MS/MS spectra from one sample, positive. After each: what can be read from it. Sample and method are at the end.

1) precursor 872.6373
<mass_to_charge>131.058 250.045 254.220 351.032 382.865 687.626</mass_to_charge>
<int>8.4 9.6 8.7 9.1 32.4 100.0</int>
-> Lipid: PS 42:2 (C48H90NO10P, [M+H]+). Sum composition; the individual chains are not resolved.
Peak assignments: 687.626 C45H83O4+ loss of C3H8NO6P

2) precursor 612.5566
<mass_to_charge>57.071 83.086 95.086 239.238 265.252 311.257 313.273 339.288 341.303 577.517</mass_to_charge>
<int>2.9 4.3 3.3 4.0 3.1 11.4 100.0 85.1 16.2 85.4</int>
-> Head-group and chain ions give diacylglycerol: DG 16:0_18:1, C37H70O5, [M+NH4]+.
Peak assignments: 577.517 C37H69O4+ loss of H2O + NH3 | 341.303 C21H41O3+ | 339.288 C21H39O3+ | 313.273 C19H37O3+ | 311.257 C19H35O3+ | 83.086 C6H11+

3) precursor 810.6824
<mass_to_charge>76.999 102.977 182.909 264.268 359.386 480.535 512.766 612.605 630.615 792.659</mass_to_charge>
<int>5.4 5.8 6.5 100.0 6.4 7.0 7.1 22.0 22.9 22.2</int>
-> [M+H]+ of HexCer 18:1;O2/24:1, C48H91NO8 (rule-based lipid annotation). Double-bond positions are not determined.
Peak assignments: 630.615 C42H80NO2+ loss of C6H12O6 | 612.605 C42H78NO+ loss of C6H14O7 | 264.268 C18H34N+

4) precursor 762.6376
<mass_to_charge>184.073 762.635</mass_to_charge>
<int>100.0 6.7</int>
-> Lipid: PC O-35:0 (C43H88NO7P, [M+H]+).
Peak assignments: 762.635 precursor | 184.073 C5H15NO4P+

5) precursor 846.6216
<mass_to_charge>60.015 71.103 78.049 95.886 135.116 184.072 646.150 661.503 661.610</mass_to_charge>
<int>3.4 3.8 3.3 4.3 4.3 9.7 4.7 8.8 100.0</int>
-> [M+H]+ of PS 40:1, C46H88NO10P (rule-based lipid annotation). Only the total of carbons and double bonds is known.
Peak assignments: 661.610 C43H81O4+ loss of C3H8NO6P | 135.116 C10H15+

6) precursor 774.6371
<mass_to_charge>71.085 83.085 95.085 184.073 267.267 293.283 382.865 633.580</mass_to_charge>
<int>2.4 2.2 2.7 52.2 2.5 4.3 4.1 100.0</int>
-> [M+H]+ of PC O-36:1, C44H88NO7P (rule-based lipid annotation).
Peak assignments: 633.580 C41H77O4+ loss of C3H12NO3P | 293.283 C20H37O+ | 184.073 C5H15NO4P+

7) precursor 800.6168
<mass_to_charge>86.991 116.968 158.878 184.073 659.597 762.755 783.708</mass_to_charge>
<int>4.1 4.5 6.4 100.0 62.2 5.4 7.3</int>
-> Ion formula C45H87NO8P+; adduct and structure open. Likely class: Glycerophospholipids. Confidence 0.92.
Peak assignments: 659.597 C43H79O4+ loss of C2H8NO4P | 184.073 C5H15NO4P+

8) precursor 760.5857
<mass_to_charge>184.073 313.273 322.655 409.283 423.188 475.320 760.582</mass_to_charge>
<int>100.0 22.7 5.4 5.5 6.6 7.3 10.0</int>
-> phosphatidylcholine; PC 34:1; C42H82NO8P; [M+H]+.
Peak assignments: 760.582 precursor | 313.273 C19H37O3+ | 184.073 C5H15NO4P+

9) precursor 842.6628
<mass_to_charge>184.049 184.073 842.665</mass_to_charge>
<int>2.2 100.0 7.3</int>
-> PC 40:2, C48H92NO8P, [M+H]+; phosphatidylcholine by its class-specific fragments.
Peak assignments: 842.665 precursor | 184.073 C5H15NO4P+

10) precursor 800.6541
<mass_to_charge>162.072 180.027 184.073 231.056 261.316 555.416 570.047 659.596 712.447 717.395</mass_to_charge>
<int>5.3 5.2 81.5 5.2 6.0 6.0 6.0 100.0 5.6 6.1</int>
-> ether phosphatidylcholine; PC O-38:2; C46H90NO7P; [M+H]+. Sum composition; the individual chains are not resolved.
Peak assignments: 659.596 C43H79O4+ loss of C3H12NO3P | 555.416 C32H60O5P+ | 184.073 C5H15NO4P+

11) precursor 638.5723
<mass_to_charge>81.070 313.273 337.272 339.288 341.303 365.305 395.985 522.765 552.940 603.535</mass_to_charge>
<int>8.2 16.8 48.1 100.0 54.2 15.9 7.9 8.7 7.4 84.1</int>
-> DG 36:2, C39H72O5, [M+NH4]+; diacylglycerol by its class-specific fragments.
Peak assignments: 603.535 C39H71O4+ loss of H2O + NH3 | 365.305 C23H41O3+ | 341.303 C21H41O3+ | 339.288 C21H39O3+ | 337.272 C21H37O3+ | 313.273 C19H37O3+ | 81.070 C6H9+

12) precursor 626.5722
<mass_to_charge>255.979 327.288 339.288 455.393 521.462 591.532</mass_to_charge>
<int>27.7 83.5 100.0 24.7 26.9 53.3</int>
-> [M+NH4]+ of DG 17:0_18:1, C38H72O5 (rule-based lipid annotation). Chain lengths come from the fragments; sn-positions and double-bond positions are open.
Peak assignments: 591.532 C38H71O4+ loss of H2O + NH3 | 339.288 C21H39O3+ | 327.288 C20H39O3+

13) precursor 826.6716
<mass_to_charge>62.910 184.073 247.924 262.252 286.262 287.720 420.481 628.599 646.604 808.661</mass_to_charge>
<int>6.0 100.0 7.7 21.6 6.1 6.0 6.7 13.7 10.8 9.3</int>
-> [M+H]+ of PC O-40:3, C48H92NO7P (rule-based lipid annotation).
Peak assignments: 628.599 C42H78NO2+ loss of C6H15O5P | 262.252 C18H32N+ | 184.073 C5H15NO4P+

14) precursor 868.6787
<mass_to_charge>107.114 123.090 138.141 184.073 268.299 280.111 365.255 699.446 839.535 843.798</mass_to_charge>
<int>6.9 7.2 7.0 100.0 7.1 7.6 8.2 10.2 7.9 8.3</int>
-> Lipid: PC 42:3 (C50H94NO8P, [M+H]+).
Peak assignments: 268.299 C18H38N+ | 184.073 C5H15NO4P+

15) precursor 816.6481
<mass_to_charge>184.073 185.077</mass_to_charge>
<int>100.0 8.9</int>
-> Ion C46H91NO8P+, likely [M+H]+ of C46H90NO8P; structure open. Likely class: Glycerophospholipids. Confidence 1.00.
Peak assignments: 184.073 C5H15NO4P+

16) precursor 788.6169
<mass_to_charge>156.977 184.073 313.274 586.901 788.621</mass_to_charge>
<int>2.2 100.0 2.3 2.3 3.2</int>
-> Ion C44H87NO8P+, likely [M+H]+ of C44H86NO8P; structure open. Likely class: Glycerophospholipids. Confidence 0.93.
Peak assignments: 788.621 precursor | 184.073 C5H15NO4P+

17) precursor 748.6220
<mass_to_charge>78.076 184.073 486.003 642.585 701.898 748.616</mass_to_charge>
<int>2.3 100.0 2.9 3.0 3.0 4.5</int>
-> Level 3: PC O-34:0 | C42H86NO7P | [M+H]+.
Peak assignments: 748.616 precursor | 184.073 C5H15NO4P+

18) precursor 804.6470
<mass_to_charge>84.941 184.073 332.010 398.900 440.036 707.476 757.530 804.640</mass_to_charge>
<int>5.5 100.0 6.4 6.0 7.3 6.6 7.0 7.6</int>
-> Lipid: PC 37:0 (C45H90NO8P, [M+H]+).
Peak assignments: 804.640 precursor | 184.073 C5H15NO4P+

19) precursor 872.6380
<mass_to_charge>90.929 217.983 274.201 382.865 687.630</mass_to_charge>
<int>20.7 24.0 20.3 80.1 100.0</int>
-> [M+H]+ of PS 42:2, C48H90NO10P (rule-based lipid annotation).
Peak assignments: 687.630 C45H83O4+ loss of C3H8NO6P | 274.201 C14H28NO4+

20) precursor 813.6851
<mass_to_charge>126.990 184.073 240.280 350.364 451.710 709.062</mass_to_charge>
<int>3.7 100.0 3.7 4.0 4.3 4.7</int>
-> Level 3: SM 42:2;O2 | C47H93N2O6P | [M+H]+.
Peak assignments: 184.073 C5H15NO4P+

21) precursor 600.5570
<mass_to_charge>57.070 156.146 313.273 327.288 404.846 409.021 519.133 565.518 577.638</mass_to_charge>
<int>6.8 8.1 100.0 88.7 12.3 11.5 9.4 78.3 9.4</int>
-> Lipid: DG 16:0_17:0 (C36H70O5, [M+NH4]+). Branching and the place of the chain on the backbone are not determined.
Peak assignments: 565.518 C36H69O4+ loss of H2O + NH3 | 327.288 C20H39O3+ | 313.273 C19H37O3+ | 57.070 C4H9+

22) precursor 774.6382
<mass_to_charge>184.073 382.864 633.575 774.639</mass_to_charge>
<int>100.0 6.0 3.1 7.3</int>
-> ether phosphatidylcholine; PC O-36:1; C44H88NO7P; [M+H]+.
Peak assignments: 774.639 precursor | 184.073 C5H15NO4P+

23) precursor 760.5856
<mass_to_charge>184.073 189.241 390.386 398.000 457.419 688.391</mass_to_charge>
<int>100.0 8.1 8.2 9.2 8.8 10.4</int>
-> Level 3: PC 34:1 | C42H82NO8P | [M+H]+.
Peak assignments: 184.073 C5H15NO4P+

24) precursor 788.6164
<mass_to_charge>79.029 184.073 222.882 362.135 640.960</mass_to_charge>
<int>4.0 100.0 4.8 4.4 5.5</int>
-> [M+H]+ of PC 36:1, C44H86NO8P (rule-based lipid annotation).
Peak assignments: 362.135 C15H25NO7P+ | 184.073 C5H15NO4P+

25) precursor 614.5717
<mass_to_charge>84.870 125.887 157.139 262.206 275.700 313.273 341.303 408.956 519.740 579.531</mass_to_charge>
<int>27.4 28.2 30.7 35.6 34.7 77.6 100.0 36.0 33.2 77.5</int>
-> diacylglycerol; DG 16:0_18:0; C37H72O5; [M+NH4]+.
Peak assignments: 579.531 C37H71O4+ loss of H2O + NH3 | 341.303 C21H41O3+ | 313.273 C19H37O3+

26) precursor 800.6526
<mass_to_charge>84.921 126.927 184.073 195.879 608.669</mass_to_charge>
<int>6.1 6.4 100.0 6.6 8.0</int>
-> [M+H]+ of PC O-38:2, C46H90NO7P (rule-based lipid annotation). Sum composition; the individual chains are not resolved.
Peak assignments: 608.669 C41H86NO+ loss of C5H5O6P | 184.073 C5H15NO4P+

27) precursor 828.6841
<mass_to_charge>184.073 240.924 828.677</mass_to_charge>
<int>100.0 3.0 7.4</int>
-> Ion C48H95NO7P+, likely [M+H]+ of C48H94NO7P; structure open. Likely class: Glycerophospholipids. Confidence 1.00.
Peak assignments: 828.677 precursor | 184.073 C5H15NO4P+

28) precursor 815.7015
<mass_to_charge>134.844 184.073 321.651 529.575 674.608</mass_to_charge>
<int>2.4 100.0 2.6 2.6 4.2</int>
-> SM 42:1;O2, C47H95N2O6P, [M+H]+; sphingomyelin by its class-specific fragments.
Peak assignments: 184.073 C5H15NO4P+

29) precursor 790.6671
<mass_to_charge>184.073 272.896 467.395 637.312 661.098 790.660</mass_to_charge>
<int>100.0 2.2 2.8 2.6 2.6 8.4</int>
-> [M+H]+ of PC O-37:0, C45H92NO7P (rule-based lipid annotation).
Peak assignments: 790.660 precursor | 184.073 C5H15NO4P+

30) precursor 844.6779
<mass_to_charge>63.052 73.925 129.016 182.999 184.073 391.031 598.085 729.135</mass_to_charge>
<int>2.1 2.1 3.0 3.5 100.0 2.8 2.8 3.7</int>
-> phosphatidylcholine; PC 40:1; C48H94NO8P; [M+H]+. Only the total of carbons and double bonds is known.
Peak assignments: 184.073 C5H15NO4P+

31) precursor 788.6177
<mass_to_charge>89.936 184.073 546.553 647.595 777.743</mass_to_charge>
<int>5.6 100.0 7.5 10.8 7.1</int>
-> Ion formula C44H87NO8P+; adduct and structure open. Likely class: Glycerophospholipids. Confidence 0.96.
Peak assignments: 647.595 C42H79O4+ loss of C2H8NO4P | 184.073 C5H15NO4P+

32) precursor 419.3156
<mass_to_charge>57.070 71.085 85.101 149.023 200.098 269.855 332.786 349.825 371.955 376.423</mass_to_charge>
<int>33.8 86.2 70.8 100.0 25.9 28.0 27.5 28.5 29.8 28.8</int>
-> Ion C26H43O4+, likely [M+H]+ of C26H42O4; structure open. Likely class: Benzene and substituted derivatives. Confidence 0.93.
Peak assignments: 149.023 C8H5O3+ | 85.101 C6H13+ | 71.085 C5H11+ | 57.070 C4H9+
Chance of each structure for C26H42O4 [M+H]+: Maxacalcitol, C=C1C(=CC=C2CCCC3(C)C2CCC3C(C)OCCC(C)(C)O)CC(O)CC1O, p=30% | Diisononyl phthalate, CC(C)CCCCCCOC(=O)c1ccccc1C(=O)OCCCCCCC(C)C, p=14% | Octyl decyl phthalate, CCCCCCCCCCOC(=O)c1ccccc1C(=O)OCCCCCCCC, p=7% | Dinonyl phthalate, CCCCCCCCCOC(=O)c1ccccc1C(=O)OCCCCCCCCC, p=4% | something else, p=45%

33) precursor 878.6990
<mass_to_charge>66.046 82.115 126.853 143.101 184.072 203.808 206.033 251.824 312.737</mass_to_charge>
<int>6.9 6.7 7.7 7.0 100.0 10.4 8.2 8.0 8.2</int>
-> [M+H]+ of PC O-44:5, C52H96NO7P (rule-based lipid annotation).
Peak assignments: 184.072 C5H15NO4P+

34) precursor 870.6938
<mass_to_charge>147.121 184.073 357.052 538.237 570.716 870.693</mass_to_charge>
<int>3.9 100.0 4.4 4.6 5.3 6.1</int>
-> Fragments are those of a phosphatidylcholine. Mass fits PC 42:2, C50H96NO8P, as [M+H]+.
Peak assignments: 870.693 precursor | 184.073 C5H15NO4P+

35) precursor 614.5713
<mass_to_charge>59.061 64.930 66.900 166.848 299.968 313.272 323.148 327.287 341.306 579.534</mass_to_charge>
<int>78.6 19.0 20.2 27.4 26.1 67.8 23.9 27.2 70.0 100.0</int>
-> [M+NH4]+ of DG 34:0, C37H72O5 (rule-based lipid annotation).
Peak assignments: 579.534 C37H71O4+ loss of H2O + NH3 | 327.287 C20H39O3+ | 313.272 C19H37O3+

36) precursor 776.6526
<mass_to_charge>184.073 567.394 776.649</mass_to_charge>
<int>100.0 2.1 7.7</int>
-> ether phosphatidylcholine; PC O-36:0; C44H90NO7P; [M+H]+.
Peak assignments: 776.649 precursor | 184.073 C5H15NO4P+

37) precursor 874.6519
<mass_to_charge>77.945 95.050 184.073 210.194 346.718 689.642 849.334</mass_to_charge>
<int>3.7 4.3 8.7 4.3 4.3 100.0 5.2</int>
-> Fragments are those of a phosphatidylserine. Mass fits PS 42:1, C48H92NO10P, as [M+H]+.
Peak assignments: 689.642 C45H85O4+ loss of C3H8NO6P

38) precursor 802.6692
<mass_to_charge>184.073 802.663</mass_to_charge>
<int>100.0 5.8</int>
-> ether phosphatidylcholine; PC O-38:1; C46H92NO7P; [M+H]+. Sum composition; the individual chains are not resolved.
Peak assignments: 802.663 precursor | 184.073 C5H15NO4P+

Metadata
Organism: Homo sapiens
Acquired on: Thermo Q Exactive Orbitrap
This injection: material: prostate cancer cells; strain: CWR22res; genotype: empty vector control; extract: butanol-methanol 1:1; chromatography: Reversed phase; Acquity CSH C18 (100 x 2.1mm, 1.7um); condition: CWR22res_EV
Title: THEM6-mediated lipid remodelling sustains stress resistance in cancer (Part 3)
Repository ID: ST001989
